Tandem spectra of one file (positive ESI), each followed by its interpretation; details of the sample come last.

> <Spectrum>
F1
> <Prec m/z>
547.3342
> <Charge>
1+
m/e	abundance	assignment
133.0859	1.00
177.1124	0.49	C8H17O4+
221.1389	0.14	C10H21O5+
131.0701	0.09	C6H11O3+
134.0891	0.08
175.0975	0.08	C8H15O4+
178.1122	0.07
547.3260	0.07	precursor
89.0606	0.04	C4H9O2+
//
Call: The ion is C24H51O13+. Likely class: Organooxygen compounds. Retention 3.6 min.

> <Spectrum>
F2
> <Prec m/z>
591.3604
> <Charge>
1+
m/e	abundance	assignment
133.0861	1.00
177.1125	0.45	C8H17O4+
221.1387	0.11	C10H21O5+
134.0889	0.09
175.0982	0.08	C8H15O4+
131.0700	0.07	C6H11O3+
178.1159	0.05
//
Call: The ion is C26H55O14+. Likely class: Organooxygen compounds. Retention 3.7 min.

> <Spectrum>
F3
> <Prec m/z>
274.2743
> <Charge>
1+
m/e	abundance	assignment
274.2740	1.00	precursor
186.2219	0.10	C12H28N+ loss of C4H8O2
134.1165	0.06	C6H16NO2+ loss of C10H20
132.1015	0.03	C6H14NO2+ loss of C10H22
184.2028	0.02
//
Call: C16H36NO2+; most likely C16H36NO2 as [M]+. No structure assigned. Retention 5.3 min.
Candidates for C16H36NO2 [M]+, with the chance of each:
  decyl-[2-(2-hydroxyethoxy)ethyl]-dimethylazanium, CCCCCCCCCC[N+](C)(C)CCOCCO: 0.19
  decyl-(2-hydroxy-3-methoxypropyl)-dimethylazanium, CCCCCCCCCC[N+](C)(C)CC(O)COC: 0.14
  CCCCCCCCCC[N+](C)(C)CCC(O)CO (in silico): 0.04
  something else: 0.63

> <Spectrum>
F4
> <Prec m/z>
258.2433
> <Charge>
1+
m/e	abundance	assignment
198.2215	1.00	C13H28N+ loss of C2H4O2
258.2422	0.47	precursor
199.2244	0.22
//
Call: The ion is C15H32NO2+. Retention 6.1 min.

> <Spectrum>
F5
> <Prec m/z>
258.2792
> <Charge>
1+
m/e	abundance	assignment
258.2791	1.00	precursor
198.2212	0.17	C13H28N+ loss of C3H8O
214.2539	0.06	C14H32N+ loss of C2H4O
199.2256	0.02
//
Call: The ion is C16H36NO+. Retention 6.1 min.

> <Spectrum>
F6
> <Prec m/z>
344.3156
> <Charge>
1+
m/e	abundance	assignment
308.2942	1.00	C20H38NO+ loss of 2 H2O
306.2788	0.38
288.2667	0.33
278.2846	0.32	C19H36N+ loss of CH6O3
290.2830	0.24	C20H36N+ loss of 3 H2O
309.2983	0.22
276.2697	0.14	C19H34N+ loss of CH8O3
279.2878	0.08
95.0836	0.06	C7H11+
289.2686	0.06
112.0737	0.06	C6H10NO+
310.3025	0.05
242.2481	0.05	C15H32NO+ loss of C5H10O2
307.2834	0.04
//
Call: C20H42NO3+; most likely C20H41NO3 as [M+H]+. No structure assigned. Retention 6.8 min.

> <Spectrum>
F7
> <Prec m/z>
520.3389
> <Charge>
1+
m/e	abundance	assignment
184.0727	1.00	C5H15NO4P+
104.1072	0.24	C5H14NO+
520.3396	0.11	precursor
125.0011	0.07	C2H6O4P+
185.0766	0.07
502.3288	0.04	C26H49NO6P+ loss of H2O
//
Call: Lipid: LPC 18:2 (C26H50NO7P, [M+H]+). The chain is known only by its carbons and double bonds. Retention 7.3 min.

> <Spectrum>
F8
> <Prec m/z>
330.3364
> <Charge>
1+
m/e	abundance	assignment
330.3359	1.00	precursor
312.3253	0.15	C20H42NO+ loss of H2O
106.0855	0.08
313.3297	0.03
102.0902	0.03
268.2975	0.03	C18H38N+ loss of C2H6O2
286.3082	0.02	C18H40NO+ loss of C2H4O
//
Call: The ion is C20H44NO2+. Likely class: Fatty Acyls. Retention 7.3 min.

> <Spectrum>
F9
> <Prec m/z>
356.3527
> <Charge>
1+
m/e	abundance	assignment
356.3522	1.00	precursor
338.3413	0.12	C22H44NO+ loss of H2O
106.0863	0.06	C4H12NO2+
312.3250	0.03	C20H42NO+ loss of C2H4O
294.3177	0.03	C20H40N+ loss of C2H6O2
142.9392	0.02
339.3445	0.02
//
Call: The ion is C22H46NO2+. Retention 7.6 min.
Candidates, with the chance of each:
  n-oleyldiethanolamine, CCCCCCCCC=CCCCCCCCCN(CCO)CCO as [M+H]+: 0.51
  16-cyclohexylhexadecanoic acid, O=C(O)CCCCCCCCCCCCCCCC1CCCCC1 as [M+NH4]+: 0.05
  something else: 0.44

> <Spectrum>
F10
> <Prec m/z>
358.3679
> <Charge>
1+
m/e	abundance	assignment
358.3675	1.00	precursor
340.3562	0.13	C22H46NO+ loss of H2O
106.0861	0.06
341.3583	0.03
//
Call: The ion is C22H48NO2+. Retention 8.1 min.

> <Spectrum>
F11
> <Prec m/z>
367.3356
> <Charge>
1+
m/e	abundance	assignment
159.1174	1.00	C12H15+
145.1001	0.78	C11H13+
367.3355	0.63	precursor
147.1157	0.52	C11H15+
255.2077	0.44	C19H27+ loss of C8H16
131.0848	0.41	C10H11+
105.0715	0.41	C8H9+
133.0994	0.39
117.0714	0.33	C9H9+
199.1494	0.31	C15H19+ loss of C12H24
95.0855	0.27	C7H11+
119.0825	0.27
157.1012	0.26	C12H13+
135.1177	0.26	C10H15+
//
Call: The ion is C27H43+. Likely class: Steroids and steroid derivatives. Retention 10.4 min.
Candidates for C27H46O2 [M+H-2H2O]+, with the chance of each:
  CC(C)CCCC(C)C1CCC2(O)C3CC=C4CC(O)CCC4(C)C3CCC12C: 0.10
  22R-hydroxycholesterol (LMST01010086), CC(C)CCC(O)C(C)C1CCC2C3CC=C4CC(O)CCC4(C)C3CCC12C: 0.05
  7alpha-Hydroxycholesterol, CC(C)CCCC(C)C1CCC2C3C(O)C=C4CC(O)CCC4(C)C3CCC12C: 0.05
  CC(C)CCCC(C)C1(O)CCC2C3CC=C4CC(O)CCC4(C)C3CCC21C: 0.04
  something else: 0.76

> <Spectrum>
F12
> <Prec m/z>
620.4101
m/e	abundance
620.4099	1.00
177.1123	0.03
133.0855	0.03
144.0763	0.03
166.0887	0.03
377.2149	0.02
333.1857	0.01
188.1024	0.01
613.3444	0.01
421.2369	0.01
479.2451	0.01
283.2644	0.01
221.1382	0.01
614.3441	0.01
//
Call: No confident match or formula. Retention 10.8 min.

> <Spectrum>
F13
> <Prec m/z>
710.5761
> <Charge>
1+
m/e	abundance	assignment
227.2009	1.00	C14H27O2+
228.2034	0.18
255.2315	0.17	C16H31O2+
199.1690	0.09	C12H23O2+
710.5765	0.06	precursor
177.1123	0.05
133.0853	0.04
//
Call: C38H80NO10+; most likely C38H76O10 as [M+NH4]+. No structure assigned. Retention 11.8 min.
Candidates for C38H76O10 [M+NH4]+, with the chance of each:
  CCCCCCCCCCCC(=O)OCCOCCOCCOCCOCCOCCOCCOCCOCCCCCCCCCC: 0.21
  CCCCCCCCCCCCCC(=O)OCCOCCOCCOCCOCCOCCOCCOCCOCCCCCCCC (in silico): 0.07
  something else: 0.72

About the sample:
Organism listed for the study: Homo sapiens
Instrument: maXis
Preparation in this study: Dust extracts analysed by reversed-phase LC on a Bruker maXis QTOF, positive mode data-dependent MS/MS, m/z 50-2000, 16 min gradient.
Health: no asthma
Material: child mattress dust
Title: Mattress Dust
